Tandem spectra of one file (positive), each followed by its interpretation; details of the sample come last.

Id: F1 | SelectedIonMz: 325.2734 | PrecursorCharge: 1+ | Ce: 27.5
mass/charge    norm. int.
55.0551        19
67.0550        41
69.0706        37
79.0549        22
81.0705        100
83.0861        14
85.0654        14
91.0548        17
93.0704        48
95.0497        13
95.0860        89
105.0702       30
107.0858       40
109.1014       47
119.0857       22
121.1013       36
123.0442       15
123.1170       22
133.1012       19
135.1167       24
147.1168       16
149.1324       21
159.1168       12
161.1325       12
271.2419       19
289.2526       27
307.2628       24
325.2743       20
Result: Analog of FA 20:2; mass difference +15.9949, +O. (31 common, 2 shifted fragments) That gives C20H36O3 ([M+H]+). Suggests an extra oxygen (hydroxylated or oxidized form). The scaffold is a hypothesis.
Fragment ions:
  m/z 67.0550 C5H7+
  m/z 79.0549 C6H7+
  m/z 81.0705 C6H9+
  m/z 83.0861 C6H11+
  m/z 85.0654 C5H9O+
  m/z 91.0548 C7H7+
  m/z 93.0704 C7H9+
  m/z 95.0497 C6H7O+
  m/z 95.0860 C7H11+
  m/z 105.0702 C8H9+
  m/z 107.0858 C8H11+
  m/z 109.1014 C8H13+
  m/z 119.0857 C9H11+
  m/z 121.1013 C9H13+
  m/z 123.1170 C9H15+
  m/z 133.1012 C10H13+ loss of C10H24O3
  m/z 135.1167 C10H15+ loss of C10H22O3
  m/z 147.1168 C11H15+ loss of C9H22O3
  m/z 149.1324 C11H17+ loss of C9H20O3
  m/z 161.1325 C12H17+ loss of C8H20O3
  m/z 289.2526 C20H33O+ loss of 2 H2O
  m/z 307.2628 C20H35O2+ loss of H2O
  m/z 325.2743 precursor

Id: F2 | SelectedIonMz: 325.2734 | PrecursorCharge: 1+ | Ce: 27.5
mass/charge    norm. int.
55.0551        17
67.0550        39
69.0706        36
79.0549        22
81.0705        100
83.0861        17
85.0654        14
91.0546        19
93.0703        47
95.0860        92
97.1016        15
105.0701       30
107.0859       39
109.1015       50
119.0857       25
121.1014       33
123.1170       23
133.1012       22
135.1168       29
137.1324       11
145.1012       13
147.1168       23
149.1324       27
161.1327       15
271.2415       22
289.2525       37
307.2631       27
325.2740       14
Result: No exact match. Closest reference: FA 20:2 ([M+H]+ 309.2788), shifted by +15.9949 (+O). 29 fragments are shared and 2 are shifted. That gives C20H36O3 ([M+H]+). Suggests an extra oxygen (hydroxylated or oxidized form). The formula is firmer than the structure.
Fragment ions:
  m/z 67.0550 C5H7+
  m/z 79.0549 C6H7+
  m/z 81.0705 C6H9+
  m/z 83.0861 C6H11+
  m/z 85.0654 C5H9O+
  m/z 91.0546 C7H7+
  m/z 93.0703 C7H9+
  m/z 95.0860 C7H11+
  m/z 97.1016 C7H13+
  m/z 105.0701 C8H9+
  m/z 107.0859 C8H11+
  m/z 109.1015 C8H13+
  m/z 119.0857 C9H11+
  m/z 121.1014 C9H13+
  m/z 123.1170 C9H15+
  m/z 133.1012 C10H13+ loss of C10H24O3
  m/z 135.1168 C10H15+ loss of C10H22O3
  m/z 137.1324 C10H17+ loss of C10H20O3
  m/z 147.1168 C11H15+ loss of C9H22O3
  m/z 149.1324 C11H17+ loss of C9H20O3
  m/z 161.1327 C12H17+ loss of C8H20O3
  m/z 289.2525 C20H33O+ loss of 2 H2O
  m/z 307.2631 C20H35O2+ loss of H2O
  m/z 325.2740 precursor

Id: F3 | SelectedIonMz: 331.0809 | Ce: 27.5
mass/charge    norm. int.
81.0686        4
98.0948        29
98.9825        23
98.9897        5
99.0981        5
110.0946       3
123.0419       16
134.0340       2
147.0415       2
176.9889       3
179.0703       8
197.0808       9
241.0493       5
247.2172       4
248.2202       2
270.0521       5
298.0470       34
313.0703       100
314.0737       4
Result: Unknown.

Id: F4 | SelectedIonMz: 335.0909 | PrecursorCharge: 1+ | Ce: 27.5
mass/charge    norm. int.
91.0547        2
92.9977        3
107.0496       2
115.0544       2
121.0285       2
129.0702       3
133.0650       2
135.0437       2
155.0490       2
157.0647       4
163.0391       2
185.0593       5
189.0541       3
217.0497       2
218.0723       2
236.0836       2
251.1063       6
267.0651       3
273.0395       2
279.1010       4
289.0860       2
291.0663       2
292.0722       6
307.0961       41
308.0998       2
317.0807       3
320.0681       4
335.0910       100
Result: The ion is C20H15O5+.
Fragment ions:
  m/z 91.0547 C7H7+
  m/z 107.0496 C7H7O+
  m/z 121.0285 C7H5O2+
  m/z 129.0702 C10H9+
  m/z 133.0650 C9H9O+
  m/z 135.0437 C8H7O2+
  m/z 155.0490 C11H7O+ loss of C9H8O4
  m/z 157.0647 C11H9O+ loss of C9H6O4
  m/z 163.0391 C9H7O3+ loss of C11H8O2
  m/z 185.0593 C12H9O2+ loss of C8H6O3
  m/z 189.0541 C11H9O3+ loss of C9H6O2
  m/z 217.0497 C12H9O4+ loss of C8H6O
  m/z 251.1063 C17H15O2+ loss of C3O3
  m/z 267.0651 C16H11O4+ loss of C4H4O
  m/z 279.1010 C18H15O3+ loss of C2O2
  m/z 289.0860 C19H13O3+ loss of CH2O2
  m/z 291.0663 C18H11O4+ loss of C2H4O
  m/z 292.0722 C18H12O4+•
  m/z 307.0961 C19H15O4+ loss of CO
  m/z 317.0807 C20H13O4+ loss of H2O
  m/z 335.0910 precursor

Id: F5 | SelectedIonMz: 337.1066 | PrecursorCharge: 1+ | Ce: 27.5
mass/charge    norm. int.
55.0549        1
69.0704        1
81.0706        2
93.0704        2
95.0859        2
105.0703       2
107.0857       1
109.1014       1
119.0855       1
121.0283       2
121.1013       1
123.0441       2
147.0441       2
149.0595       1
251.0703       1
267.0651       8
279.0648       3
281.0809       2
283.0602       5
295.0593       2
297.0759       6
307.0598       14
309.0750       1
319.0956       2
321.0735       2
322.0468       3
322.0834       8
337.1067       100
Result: The ion is C20H17O5+.
Fragment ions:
  m/z 55.0549 C4H7+
  m/z 69.0704 C5H9+
  m/z 81.0706 C6H9+
  m/z 93.0704 C7H9+
  m/z 105.0703 C8H9+
  m/z 107.0857 C8H11+
  m/z 119.0855 C9H11+
  m/z 121.0283 C7H5O2+
  m/z 123.0441 C7H7O2+
  m/z 147.0441 C9H7O2+ loss of C11H10O3
  m/z 149.0595 C9H9O2+ loss of C11H8O3
  m/z 251.0703 C16H11O3+ loss of C4H6O2
  m/z 267.0651 C16H11O4+ loss of C4H6O
  m/z 279.0648 C17H11O4+ loss of C3H6O
  m/z 281.0809 C17H13O4+ loss of C3H4O
  m/z 283.0602 C16H11O5+ loss of C4H6
  m/z 295.0593 C17H11O5+ loss of C3H6
  m/z 297.0759 C17H13O5+ loss of C3H4
  m/z 307.0598 C18H11O5+ loss of C2H6
  m/z 309.0750 C18H13O5+ loss of C2H4
  m/z 319.0956 C20H15O4+ loss of H2O
  m/z 322.0834 C19H14O5+•
  m/z 337.1067 precursor

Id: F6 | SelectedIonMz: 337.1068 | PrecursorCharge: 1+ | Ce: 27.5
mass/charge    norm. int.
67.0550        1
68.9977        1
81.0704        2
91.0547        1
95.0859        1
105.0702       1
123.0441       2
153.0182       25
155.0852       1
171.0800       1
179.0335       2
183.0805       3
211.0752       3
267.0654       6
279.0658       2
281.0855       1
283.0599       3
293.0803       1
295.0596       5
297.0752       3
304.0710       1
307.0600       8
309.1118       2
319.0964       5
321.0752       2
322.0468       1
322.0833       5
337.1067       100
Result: C20H17O5+; most likely C20H16O5 as [M+H]+. No structure assigned.
Fragment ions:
  m/z 67.0550 C5H7+
  m/z 68.9977 C3HO2+
  m/z 81.0704 C6H9+
  m/z 91.0547 C7H7+
  m/z 105.0702 C8H9+
  m/z 123.0441 C7H7O2+
  m/z 153.0182 C7H5O4+ loss of C13H12O
  m/z 155.0852 C12H11+ loss of C8H6O5
  m/z 171.0800 C12H11O+ loss of C8H6O4
  m/z 179.0335 C9H7O4+ loss of C11H10O
  m/z 183.0805 C13H11O+ loss of C7H6O4
  m/z 211.0752 C14H11O2+ loss of C6H6O3
  m/z 267.0654 C16H11O4+ loss of C4H6O
  m/z 279.0658 C17H11O4+ loss of C3H6O
  m/z 283.0599 C16H11O5+ loss of C4H6
  m/z 293.0803 C18H13O4+ loss of C2H4O
  m/z 295.0596 C17H11O5+ loss of C3H6
  m/z 297.0752 C17H13O5+ loss of C3H4
  m/z 307.0600 C18H11O5+ loss of C2H6
  m/z 309.1118 C19H17O4+ loss of CO
  m/z 319.0964 C20H15O4+ loss of H2O
  m/z 321.0752 C19H13O5+ loss of CH4
  m/z 322.0833 C19H14O5+•
  m/z 337.1067 precursor
Ranked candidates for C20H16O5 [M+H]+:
  isoderrone, CC1(C)C=Cc2cc(-c3coc4cc(O)cc(O)c4c3=O)ccc2O1: 0.21
  not listed: 0.79

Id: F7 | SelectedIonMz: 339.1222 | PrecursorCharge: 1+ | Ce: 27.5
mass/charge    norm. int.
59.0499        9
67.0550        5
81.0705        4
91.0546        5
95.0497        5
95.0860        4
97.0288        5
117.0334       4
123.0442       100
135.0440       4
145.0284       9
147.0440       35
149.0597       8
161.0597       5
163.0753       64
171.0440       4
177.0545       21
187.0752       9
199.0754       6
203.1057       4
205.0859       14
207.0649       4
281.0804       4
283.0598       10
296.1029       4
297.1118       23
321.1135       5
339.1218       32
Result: The ion is C20H19O5+.
Fragment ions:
  m/z 59.0499 C3H7O+
  m/z 67.0550 C5H7+
  m/z 81.0705 C6H9+
  m/z 91.0546 C7H7+
  m/z 95.0497 C6H7O+
  m/z 95.0860 C7H11+
  m/z 97.0288 C5H5O2+
  m/z 123.0442 C7H7O2+
  m/z 135.0440 C8H7O2+
  m/z 145.0284 C9H5O2+ loss of C11H14O3
  m/z 147.0440 C9H7O2+ loss of C11H12O3
  m/z 149.0597 C9H9O2+ loss of C11H10O3
  m/z 161.0597 C10H9O2+ loss of C10H10O3
  m/z 163.0753 C10H11O2+ loss of C10H8O3
  m/z 177.0545 C10H9O3+ loss of C10H10O2
  m/z 187.0752 C12H11O2+ loss of C8H8O3
  m/z 199.0754 C13H11O2+ loss of C7H8O3
  m/z 205.0859 C12H13O3+ loss of C8H6O2
  m/z 207.0649 C11H11O4+ loss of C9H8O
  m/z 281.0804 C17H13O4+ loss of C3H6O
  m/z 283.0598 C16H11O5+ loss of C4H8
  m/z 297.1118 C18H17O4+ loss of C2H2O
  m/z 321.1135 C20H17O4+ loss of H2O
  m/z 339.1218 precursor

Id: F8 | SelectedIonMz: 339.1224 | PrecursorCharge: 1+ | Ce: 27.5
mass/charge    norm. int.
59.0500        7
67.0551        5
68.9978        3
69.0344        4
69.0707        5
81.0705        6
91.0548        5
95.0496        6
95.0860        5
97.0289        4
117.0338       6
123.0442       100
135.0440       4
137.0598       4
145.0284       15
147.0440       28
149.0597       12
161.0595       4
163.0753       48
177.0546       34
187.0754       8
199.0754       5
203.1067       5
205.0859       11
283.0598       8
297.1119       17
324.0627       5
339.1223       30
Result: The ion is C20H19O5+. Likely class: Isoflavonoids.
Fragment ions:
  m/z 59.0500 C3H7O+
  m/z 67.0551 C5H7+
  m/z 69.0707 C5H9+
  m/z 81.0705 C6H9+
  m/z 91.0548 C7H7+
  m/z 95.0496 C6H7O+
  m/z 95.0860 C7H11+
  m/z 97.0289 C5H5O2+
  m/z 117.0338 C8H5O+
  m/z 123.0442 C7H7O2+
  m/z 135.0440 C8H7O2+
  m/z 145.0284 C9H5O2+ loss of C11H14O3
  m/z 147.0440 C9H7O2+ loss of C11H12O3
  m/z 149.0597 C9H9O2+ loss of C11H10O3
  m/z 163.0753 C10H11O2+ loss of C10H8O3
  m/z 177.0546 C10H9O3+ loss of C10H10O2
  m/z 187.0754 C12H11O2+ loss of C8H8O3
  m/z 199.0754 C13H11O2+ loss of C7H8O3
  m/z 203.1067 C13H15O2+ loss of C7H4O3
  m/z 205.0859 C12H13O3+ loss of C8H6O2
  m/z 283.0598 C16H11O5+ loss of C4H8
  m/z 297.1119 C18H17O4+ loss of C2H2O
  m/z 339.1223 precursor

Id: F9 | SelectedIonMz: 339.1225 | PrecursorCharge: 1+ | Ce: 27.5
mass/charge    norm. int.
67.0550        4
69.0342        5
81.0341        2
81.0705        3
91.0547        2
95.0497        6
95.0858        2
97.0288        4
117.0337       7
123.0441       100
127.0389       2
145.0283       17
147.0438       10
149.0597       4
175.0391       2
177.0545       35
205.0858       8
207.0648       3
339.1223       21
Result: The ion is C20H19O5+. Likely class: Isoflavonoids.
Fragment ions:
  m/z 67.0550 C5H7+
  m/z 69.0342 C4H5O+
  m/z 95.0497 C6H7O+
  m/z 117.0337 C8H5O+
  m/z 123.0441 C7H7O2+
  m/z 145.0283 C9H5O2+ loss of C11H14O3
  m/z 147.0438 C9H7O2+ loss of C11H12O3
  m/z 149.0597 C9H9O2+ loss of C11H10O3
  m/z 177.0545 C10H9O3+ loss of C10H10O2
  m/z 205.0858 C12H13O3+ loss of C8H6O2
  m/z 339.1223 precursor

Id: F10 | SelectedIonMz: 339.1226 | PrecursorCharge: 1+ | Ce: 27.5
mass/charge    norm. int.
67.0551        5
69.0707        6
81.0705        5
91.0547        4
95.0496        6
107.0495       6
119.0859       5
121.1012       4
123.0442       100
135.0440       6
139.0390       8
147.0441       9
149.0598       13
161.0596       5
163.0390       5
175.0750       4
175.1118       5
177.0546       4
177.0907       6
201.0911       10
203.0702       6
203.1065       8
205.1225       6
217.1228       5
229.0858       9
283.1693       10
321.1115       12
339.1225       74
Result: The ion is C20H19O5+.
Fragment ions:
  m/z 67.0551 C5H7+
  m/z 69.0707 C5H9+
  m/z 81.0705 C6H9+
  m/z 91.0547 C7H7+
  m/z 95.0496 C6H7O+
  m/z 107.0495 C7H7O+
  m/z 119.0859 C9H11+
  m/z 123.0442 C7H7O2+
  m/z 135.0440 C8H7O2+
  m/z 139.0390 C7H7O3+
  m/z 147.0441 C9H7O2+ loss of C11H12O3
  m/z 149.0598 C9H9O2+ loss of C11H10O3
  m/z 161.0596 C10H9O2+ loss of C10H10O3
  m/z 163.0390 C9H7O3+ loss of C11H12O2
  m/z 175.0750 C11H11O2+ loss of C9H8O3
  m/z 175.1118 C12H15O+ loss of C8H4O4
  m/z 177.0546 C10H9O3+ loss of C10H10O2
  m/z 177.0907 C11H13O2+ loss of C9H6O3
  m/z 201.0911 C13H13O2+ loss of C7H6O3
  m/z 203.0702 C12H11O3+ loss of C8H8O2
  m/z 203.1065 C13H15O2+ loss of C7H4O3
  m/z 229.0858 C14H13O3+ loss of C6H6O2
  m/z 321.1115 C20H17O4+ loss of H2O
  m/z 339.1225 precursor

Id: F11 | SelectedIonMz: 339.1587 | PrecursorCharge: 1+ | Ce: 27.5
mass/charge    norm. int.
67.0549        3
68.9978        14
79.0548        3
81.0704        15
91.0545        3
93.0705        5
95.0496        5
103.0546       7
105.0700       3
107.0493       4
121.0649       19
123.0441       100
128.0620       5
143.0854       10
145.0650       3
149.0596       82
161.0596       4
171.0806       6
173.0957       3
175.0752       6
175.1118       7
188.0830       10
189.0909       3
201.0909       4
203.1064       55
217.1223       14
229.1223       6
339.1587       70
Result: The ion is C21H23O4+.
Fragment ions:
  m/z 68.9978 C3HO2+
  m/z 81.0704 C6H9+
  m/z 93.0705 C7H9+
  m/z 95.0496 C6H7O+
  m/z 103.0546 C8H7+
  m/z 121.0649 C8H9O+
  m/z 123.0441 C7H7O2+
  m/z 143.0854 C11H11+ loss of C10H12O4
  m/z 149.0596 C9H9O2+ loss of C12H14O2
  m/z 161.0596 C10H9O2+ loss of C11H14O2
  m/z 171.0806 C12H11O+ loss of C9H12O3
  m/z 175.0752 C11H11O2+ loss of C10H12O2
  m/z 175.1118 C12H15O+ loss of C9H8O3
  m/z 188.0830 C12H12O2+•
  m/z 201.0909 C13H13O2+ loss of C8H10O2
  m/z 203.1064 C13H15O2+ loss of C8H8O2
  m/z 217.1223 C14H17O2+ loss of C7H6O2
  m/z 229.1223 C15H17O2+ loss of C6H6O2
  m/z 339.1587 precursor

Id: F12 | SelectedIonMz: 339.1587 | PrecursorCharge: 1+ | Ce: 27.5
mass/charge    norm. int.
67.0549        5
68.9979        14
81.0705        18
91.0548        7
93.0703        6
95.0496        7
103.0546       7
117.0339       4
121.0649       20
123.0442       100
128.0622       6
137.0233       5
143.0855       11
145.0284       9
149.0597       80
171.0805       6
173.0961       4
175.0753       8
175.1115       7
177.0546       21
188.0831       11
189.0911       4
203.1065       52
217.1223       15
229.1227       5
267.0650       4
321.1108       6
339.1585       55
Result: The ion is C21H23O4+.
Fragment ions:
  m/z 67.0549 C5H7+
  m/z 68.9979 C3HO2+
  m/z 81.0705 C6H9+
  m/z 91.0548 C7H7+
  m/z 93.0703 C7H9+
  m/z 95.0496 C6H7O+
  m/z 103.0546 C8H7+
  m/z 117.0339 C8H5O+
  m/z 121.0649 C8H9O+
  m/z 123.0442 C7H7O2+
  m/z 137.0233 C7H5O3+
  m/z 143.0855 C11H11+ loss of C10H12O4
  m/z 145.0284 C9H5O2+ loss of C12H18O2
  m/z 149.0597 C9H9O2+ loss of C12H14O2
  m/z 171.0805 C12H11O+ loss of C9H12O3
  m/z 173.0961 C12H13O+ loss of C9H10O3
  m/z 175.0753 C11H11O2+ loss of C10H12O2
  m/z 175.1115 C12H15O+ loss of C9H8O3
  m/z 177.0546 C10H9O3+ loss of C11H14O
  m/z 188.0831 C12H12O2+•
  m/z 189.0911 C12H13O2+ loss of C9H10O2
  m/z 203.1065 C13H15O2+ loss of C8H8O2
  m/z 217.1223 C14H17O2+ loss of C7H6O2
  m/z 229.1227 C15H17O2+ loss of C6H6O2
  m/z 267.0650 C16H11O4+ loss of C5H12
  m/z 339.1585 precursor

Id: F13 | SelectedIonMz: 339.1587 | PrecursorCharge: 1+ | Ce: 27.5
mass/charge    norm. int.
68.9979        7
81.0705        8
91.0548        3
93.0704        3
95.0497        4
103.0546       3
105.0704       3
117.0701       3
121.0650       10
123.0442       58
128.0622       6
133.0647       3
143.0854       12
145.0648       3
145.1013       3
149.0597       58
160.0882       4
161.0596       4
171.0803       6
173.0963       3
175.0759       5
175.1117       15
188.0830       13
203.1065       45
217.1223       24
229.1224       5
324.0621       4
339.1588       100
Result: The ion is C21H23O4+.
Fragment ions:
  m/z 68.9979 C3HO2+
  m/z 81.0705 C6H9+
  m/z 91.0548 C7H7+
  m/z 93.0704 C7H9+
  m/z 95.0497 C6H7O+
  m/z 103.0546 C8H7+
  m/z 105.0704 C8H9+
  m/z 117.0701 C9H9+
  m/z 121.0650 C8H9O+
  m/z 123.0442 C7H7O2+
  m/z 128.0622 C10H8+•
  m/z 133.0647 C9H9O+
  m/z 143.0854 C11H11+ loss of C10H12O4
  m/z 145.0648 C10H9O+ loss of C11H14O3
  m/z 145.1013 C11H13+ loss of C10H10O4
  m/z 149.0597 C9H9O2+ loss of C12H14O2
  m/z 161.0596 C10H9O2+ loss of C11H14O2
  m/z 171.0803 C12H11O+ loss of C9H12O3
  m/z 173.0963 C12H13O+ loss of C9H10O3
  m/z 175.0759 C11H11O2+ loss of C10H12O2
  m/z 175.1117 C12H15O+ loss of C9H8O3
  m/z 188.0830 C12H12O2+•
  m/z 203.1065 C13H15O2+ loss of C8H8O2
  m/z 217.1223 C14H17O2+ loss of C7H6O2
  m/z 229.1224 C15H17O2+ loss of C6H6O2
  m/z 339.1588 precursor

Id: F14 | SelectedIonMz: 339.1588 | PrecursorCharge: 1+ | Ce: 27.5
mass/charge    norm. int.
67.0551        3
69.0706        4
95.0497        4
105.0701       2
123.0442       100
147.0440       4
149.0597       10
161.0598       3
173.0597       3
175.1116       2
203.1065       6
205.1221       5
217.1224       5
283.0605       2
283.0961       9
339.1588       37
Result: C21H23O4+; most likely C21H22O4 as [M+H]+. No structure assigned.
Fragment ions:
  m/z 123.0442 C7H7O2+
  m/z 149.0597 C9H9O2+ loss of C12H14O2
  m/z 203.1065 C13H15O2+ loss of C8H8O2
  m/z 205.1221 C13H17O2+ loss of C8H6O2
  m/z 217.1224 C14H17O2+ loss of C7H6O2
  m/z 283.0961 C17H15O4+ loss of C4H8
  m/z 339.1588 precursor

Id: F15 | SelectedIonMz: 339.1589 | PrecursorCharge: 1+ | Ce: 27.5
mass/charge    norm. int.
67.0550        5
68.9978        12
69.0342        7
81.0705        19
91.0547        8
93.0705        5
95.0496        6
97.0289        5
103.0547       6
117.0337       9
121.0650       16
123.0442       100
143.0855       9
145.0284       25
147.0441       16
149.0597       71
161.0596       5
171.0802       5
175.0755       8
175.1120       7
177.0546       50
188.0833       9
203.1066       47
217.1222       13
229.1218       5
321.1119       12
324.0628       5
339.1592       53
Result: The ion is C21H23O4+.
Fragment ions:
  m/z 67.0550 C5H7+
  m/z 68.9978 C3HO2+
  m/z 69.0342 C4H5O+
  m/z 81.0705 C6H9+
  m/z 91.0547 C7H7+
  m/z 93.0705 C7H9+
  m/z 95.0496 C6H7O+
  m/z 97.0289 C5H5O2+
  m/z 103.0547 C8H7+
  m/z 117.0337 C8H5O+
  m/z 121.0650 C8H9O+
  m/z 123.0442 C7H7O2+
  m/z 143.0855 C11H11+ loss of C10H12O4
  m/z 145.0284 C9H5O2+ loss of C12H18O2
  m/z 147.0441 C9H7O2+ loss of C12H16O2
  m/z 149.0597 C9H9O2+ loss of C12H14O2
  m/z 161.0596 C10H9O2+ loss of C11H14O2
  m/z 171.0802 C12H11O+ loss of C9H12O3
  m/z 175.0755 C11H11O2+ loss of C10H12O2
  m/z 175.1120 C12H15O+ loss of C9H8O3
  m/z 177.0546 C10H9O3+ loss of C11H14O
  m/z 203.1066 C13H15O2+ loss of C8H8O2
  m/z 217.1222 C14H17O2+ loss of C7H6O2
  m/z 229.1218 C15H17O2+ loss of C6H6O2
  m/z 339.1592 precursor

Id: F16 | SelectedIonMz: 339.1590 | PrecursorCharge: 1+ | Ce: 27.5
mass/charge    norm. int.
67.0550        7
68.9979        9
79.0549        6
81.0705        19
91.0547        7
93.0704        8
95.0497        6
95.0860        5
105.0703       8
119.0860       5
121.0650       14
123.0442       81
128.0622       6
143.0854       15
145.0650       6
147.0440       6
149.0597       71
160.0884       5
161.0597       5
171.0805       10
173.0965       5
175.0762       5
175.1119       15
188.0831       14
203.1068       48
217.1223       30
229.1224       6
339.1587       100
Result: The ion is C21H23O4+.
Fragment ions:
  m/z 67.0550 C5H7+
  m/z 68.9979 C3HO2+
  m/z 79.0549 C6H7+
  m/z 81.0705 C6H9+
  m/z 91.0547 C7H7+
  m/z 93.0704 C7H9+
  m/z 95.0497 C6H7O+
  m/z 95.0860 C7H11+
  m/z 105.0703 C8H9+
  m/z 119.0860 C9H11+
  m/z 121.0650 C8H9O+
  m/z 123.0442 C7H7O2+
  m/z 143.0854 C11H11+ loss of C10H12O4
  m/z 145.0650 C10H9O+ loss of C11H14O3
  m/z 147.0440 C9H7O2+ loss of C12H16O2
  m/z 149.0597 C9H9O2+ loss of C12H14O2
  m/z 161.0597 C10H9O2+ loss of C11H14O2
  m/z 171.0805 C12H11O+ loss of C9H12O3
  m/z 173.0965 C12H13O+ loss of C9H10O3
  m/z 175.0762 C11H11O2+ loss of C10H12O2
  m/z 175.1119 C12H15O+ loss of C9H8O3
  m/z 188.0831 C12H12O2+•
  m/z 203.1068 C13H15O2+ loss of C8H8O2
  m/z 217.1223 C14H17O2+ loss of C7H6O2
  m/z 229.1224 C15H17O2+ loss of C6H6O2
  m/z 339.1587 precursor

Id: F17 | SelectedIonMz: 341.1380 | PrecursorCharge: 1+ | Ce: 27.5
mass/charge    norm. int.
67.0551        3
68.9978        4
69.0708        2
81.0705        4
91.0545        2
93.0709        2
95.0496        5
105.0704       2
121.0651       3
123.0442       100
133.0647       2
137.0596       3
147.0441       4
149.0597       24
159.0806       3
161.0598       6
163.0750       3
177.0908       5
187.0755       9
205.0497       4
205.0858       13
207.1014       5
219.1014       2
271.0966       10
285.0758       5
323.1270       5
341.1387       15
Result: The ion is C20H21O5+. Likely class: Isoflavonoids.
Fragment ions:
  m/z 95.0496 C6H7O+
  m/z 123.0442 C7H7O2+
  m/z 149.0597 C9H9O2+ loss of C11H12O3
  m/z 161.0598 C10H9O2+ loss of C10H12O3
  m/z 177.0908 C11H13O2+ loss of C9H8O3
  m/z 187.0755 C12H11O2+ loss of C8H10O3
  m/z 205.0858 C12H13O3+ loss of C8H8O2
  m/z 207.1014 C12H15O3+ loss of C8H6O2
  m/z 271.0966 C16H15O4+ loss of C4H6O
  m/z 285.0758 C16H13O5+ loss of C4H8
  m/z 323.1270 C20H19O4+ loss of H2O
  m/z 341.1387 precursor

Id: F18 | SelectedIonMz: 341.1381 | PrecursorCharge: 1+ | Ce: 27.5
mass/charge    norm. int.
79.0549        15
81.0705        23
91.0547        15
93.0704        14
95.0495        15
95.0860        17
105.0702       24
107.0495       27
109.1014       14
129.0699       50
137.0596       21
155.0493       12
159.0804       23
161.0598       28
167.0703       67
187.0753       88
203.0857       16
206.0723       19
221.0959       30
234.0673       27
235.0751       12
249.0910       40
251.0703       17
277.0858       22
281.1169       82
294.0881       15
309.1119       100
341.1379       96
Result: The ion is C20H21O5+.
Fragment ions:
  m/z 79.0549 C6H7+
  m/z 81.0705 C6H9+
  m/z 91.0547 C7H7+
  m/z 93.0704 C7H9+
  m/z 95.0495 C6H7O+
  m/z 95.0860 C7H11+
  m/z 105.0702 C8H9+
  m/z 107.0495 C7H7O+
  m/z 109.1014 C8H13+
  m/z 129.0699 C10H9+
  m/z 137.0596 C8H9O2+
  m/z 155.0493 C11H7O+ loss of C9H14O4
  m/z 159.0804 C11H11O+ loss of C9H10O4
  m/z 161.0598 C10H9O2+ loss of C10H12O3
  m/z 167.0703 C9H11O3+ loss of C11H10O2
  m/z 187.0753 C12H11O2+ loss of C8H10O3
  m/z 203.0857 C16H11+ loss of C4H10O5
  m/z 206.0723 C15H10O+•
  m/z 221.0959 C16H13O+ loss of C4H8O4
  m/z 234.0673 C16H10O2+•
  m/z 235.0751 C16H11O2+ loss of C4H10O3
  m/z 249.0910 C17H13O2+ loss of C3H8O3
  m/z 251.0703 C16H11O3+ loss of C4H10O2
  m/z 277.0858 C18H13O3+ loss of C2H8O2
  m/z 281.1169 C18H17O3+ loss of C2H4O2
  m/z 294.0881 C18H14O4+•
  m/z 309.1119 C19H17O4+ loss of CH4O
  m/z 341.1379 precursor

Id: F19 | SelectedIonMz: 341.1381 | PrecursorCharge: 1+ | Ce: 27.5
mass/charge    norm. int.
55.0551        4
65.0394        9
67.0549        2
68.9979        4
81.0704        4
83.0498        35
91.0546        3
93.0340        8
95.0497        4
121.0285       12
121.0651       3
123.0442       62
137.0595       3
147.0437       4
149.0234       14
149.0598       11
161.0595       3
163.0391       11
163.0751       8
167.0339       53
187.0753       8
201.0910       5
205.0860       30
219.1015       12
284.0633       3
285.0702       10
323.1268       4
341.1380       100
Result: The ion is C20H21O5+.
Fragment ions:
  m/z 55.0551 C4H7+
  m/z 65.0394 C5H5+
  m/z 67.0549 C5H7+
  m/z 68.9979 C3HO2+
  m/z 81.0704 C6H9+
  m/z 83.0498 C5H7O+
  m/z 91.0546 C7H7+
  m/z 93.0340 C6H5O+
  m/z 95.0497 C6H7O+
  m/z 121.0285 C7H5O2+
  m/z 121.0651 C8H9O+
  m/z 123.0442 C7H7O2+
  m/z 137.0595 C8H9O2+
  m/z 147.0437 C9H7O2+ loss of C11H14O3
  m/z 149.0234 C8H5O3+ loss of C12H16O2
  m/z 149.0598 C9H9O2+ loss of C11H12O3
  m/z 161.0595 C10H9O2+ loss of C10H12O3
  m/z 163.0391 C9H7O3+ loss of C11H14O2
  m/z 163.0751 C10H11O2+ loss of C10H10O3
  m/z 167.0339 C8H7O4+ loss of C12H14O
  m/z 187.0753 C12H11O2+ loss of C8H10O3
  m/z 201.0910 C13H13O2+ loss of C7H8O3
  m/z 205.0860 C12H13O3+ loss of C8H8O2
  m/z 219.1015 C13H15O3+ loss of C7H6O2
  m/z 341.1380 precursor

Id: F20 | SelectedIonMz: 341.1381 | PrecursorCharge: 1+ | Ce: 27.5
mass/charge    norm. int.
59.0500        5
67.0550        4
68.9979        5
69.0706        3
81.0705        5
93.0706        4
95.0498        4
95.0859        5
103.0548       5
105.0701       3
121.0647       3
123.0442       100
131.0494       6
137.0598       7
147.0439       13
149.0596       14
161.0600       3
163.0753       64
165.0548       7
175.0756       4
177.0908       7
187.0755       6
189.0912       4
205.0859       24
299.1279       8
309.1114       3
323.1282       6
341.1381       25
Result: The ion is C20H21O5+.
Fragment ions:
  m/z 59.0500 C3H7O+
  m/z 68.9979 C3HO2+
  m/z 81.0705 C6H9+
  m/z 93.0706 C7H9+
  m/z 95.0859 C7H11+
  m/z 103.0548 C8H7+
  m/z 123.0442 C7H7O2+
  m/z 131.0494 C9H7O+
  m/z 137.0598 C8H9O2+
  m/z 147.0439 C9H7O2+ loss of C11H14O3
  m/z 149.0596 C9H9O2+ loss of C11H12O3
  m/z 163.0753 C10H11O2+ loss of C10H10O3
  m/z 165.0548 C9H9O3+ loss of C11H12O2
  m/z 175.0756 C11H11O2+ loss of C9H10O3
  m/z 177.0908 C11H13O2+ loss of C9H8O3
  m/z 187.0755 C12H11O2+ loss of C8H10O3
  m/z 189.0912 C12H13O2+ loss of C8H8O3
  m/z 205.0859 C12H13O3+ loss of C8H8O2
  m/z 299.1279 C18H19O4+ loss of C2H2O
  m/z 323.1282 C20H19O4+ loss of H2O
  m/z 341.1381 precursor

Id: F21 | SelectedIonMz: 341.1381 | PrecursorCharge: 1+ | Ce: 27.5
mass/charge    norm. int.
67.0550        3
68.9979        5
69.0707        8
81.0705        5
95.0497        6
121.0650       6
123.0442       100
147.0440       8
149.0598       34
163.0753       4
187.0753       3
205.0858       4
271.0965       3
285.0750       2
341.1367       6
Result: The ion is C20H21O5+. Likely class: Isoflavonoids.
Fragment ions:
  m/z 68.9979 C3HO2+
  m/z 69.0707 C5H9+
  m/z 81.0705 C6H9+
  m/z 95.0497 C6H7O+
  m/z 121.0650 C8H9O+
  m/z 123.0442 C7H7O2+
  m/z 147.0440 C9H7O2+ loss of C11H14O3
  m/z 149.0598 C9H9O2+ loss of C11H12O3
  m/z 163.0753 C10H11O2+ loss of C10H10O3
  m/z 341.1367 precursor

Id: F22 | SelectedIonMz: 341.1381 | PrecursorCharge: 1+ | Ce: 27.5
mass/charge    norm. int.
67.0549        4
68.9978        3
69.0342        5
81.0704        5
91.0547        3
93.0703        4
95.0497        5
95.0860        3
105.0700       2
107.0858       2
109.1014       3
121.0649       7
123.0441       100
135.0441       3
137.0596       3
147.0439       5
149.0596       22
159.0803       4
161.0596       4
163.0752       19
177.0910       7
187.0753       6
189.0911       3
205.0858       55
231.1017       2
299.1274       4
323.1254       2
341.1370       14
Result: The ion is C20H21O5+. Likely class: Isoflavonoids.
Fragment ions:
  m/z 69.0342 C4H5O+
  m/z 81.0704 C6H9+
  m/z 95.0497 C6H7O+
  m/z 121.0649 C8H9O+
  m/z 123.0441 C7H7O2+
  m/z 147.0439 C9H7O2+ loss of C11H14O3
  m/z 149.0596 C9H9O2+ loss of C11H12O3
  m/z 159.0803 C11H11O+ loss of C9H10O4
  m/z 163.0752 C10H11O2+ loss of C10H10O3
  m/z 177.0910 C11H13O2+ loss of C9H8O3
  m/z 187.0753 C12H11O2+ loss of C8H10O3
  m/z 205.0858 C12H13O3+ loss of C8H8O2
  m/z 299.1274 C18H19O4+ loss of C2H2O
  m/z 341.1370 precursor

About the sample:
Species named by the depositors: Ormosia hosiei
Instrument: Q Exactive
Study: Reference metabolome of Ormosia hosiei, several tissues, redundant spectra removed
